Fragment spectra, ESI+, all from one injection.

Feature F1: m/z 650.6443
79.049 40
109.104 49
115.098 45
122.095 36
252.269 351 C17H34N+
253.270 64
264.269 999 C18H34N+
265.244 40
265.271 449
282.280 226 C18H36NO+
283.285 41
368.404 69
-> Head-group and chain ions give ceramide: Cer 18:1;O2/24:0, C42H83NO3, [M+H]+. Double-bond positions are not determined. It comes off at 10.4 min.

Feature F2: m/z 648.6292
252.262 84
253.275 36
264.225 52
264.267 999 C18H34N+
264.802 41
265.269 242
282.281 128
495.288 36
-> Lipid: Cer 18:1;O2/24:1 (C42H81NO3, [M+H]+). Double-bond positions are not determined. It comes off at 10.1 min.

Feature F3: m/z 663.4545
147.115 57
235.098 41
327.082 44
343.053 44
369.345 47
383.141 53 C22H24O4P+
384.145 43
439.200 289 C26H32O4P+
440.081 46
440.215 60
441.215 67 C26H34O4P+
495.178 64
495.263 999 C30H40O4P+
496.268 237
497.283 107
551.226 46
551.327 589 C34H48O4P+
552.335 357
607.384 246
608.399 111
-> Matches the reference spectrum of Tris(2,4-di-tert-butylphenyl)phosphate. Formula C42H63O4P, ion [M+H]+, structure CC(C)(C)c1ccc(OP(=O)(Oc2ccc(C(C)(C)C)cc2C(C)(C)C)Oc2ccc(C(C)(C)C)cc2C(C)(C)C)c(C(C)(C)C)c1. It comes off at 11.8 min.

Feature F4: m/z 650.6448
252.266 126
253.274 56
264.268 999 C18H34N+
265.272 305
266.267 32
282.281 315 C18H36NO+
283.282 32
342.310 34
-> ceramide; Cer 18:1;O2/24:0; C42H83NO3; [M+H]+. Double-bond positions are not determined. It comes off at 10.4 min.

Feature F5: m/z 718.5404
184.073 999
185.043 30
185.075 103
239.237 56 C16H31O+
327.092 73
577.470 29
577.512 143
578.515 37
-> phosphatidylcholine; PC 31:1; C39H76NO8P; [M+H]+. It comes off at 9.3 min.

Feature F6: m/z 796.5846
91.057 53
113.096 64 C7H13O+
146.982 101
159.120 57
184.073 999
185.080 71 C9H13O4+
208.112 59 C15H14N+
264.265 125
369.351 125 C27H45+
391.315 56
653.560 120 C40H78O4P+
655.557 97
-> Lipid PE 40:4 (C45H82NO8P, [M+H]+); chains and positions are not fixed. Estimated probability 0.98. It comes off at 10.2 min.

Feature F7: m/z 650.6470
79.052 35
252.266 94 C17H34N+
263.229 27
264.268 999 C18H34N+
265.275 141
282.276 146 C18H36NO+
283.272 39
308.225 28
-> ceramide; Cer 18:1;O2/24:0; C42H83NO3; [M+H]+. It comes off at 10.5 min.

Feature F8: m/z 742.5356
135.118 53 C10H15+
146.983 59 C4H4O4P+
151.154 57
184.042 37
184.073 999
185.074 40
483.347 40
601.518 131 C39H69O4+
602.515 87 C38H68NO4+
603.543 169
-> Ion formula C41H77NO8P+; adduct and structure open. Estimated probability 0.99. It comes off at 8.1 min.

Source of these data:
MS platform: maXis
Study design: Blood samples from antibiotic-treated mice were profiled by mass spectrometry.
Method: maXis qTOF
Run type: blank
Data set: Antibiotic Mice blood 2.11.19
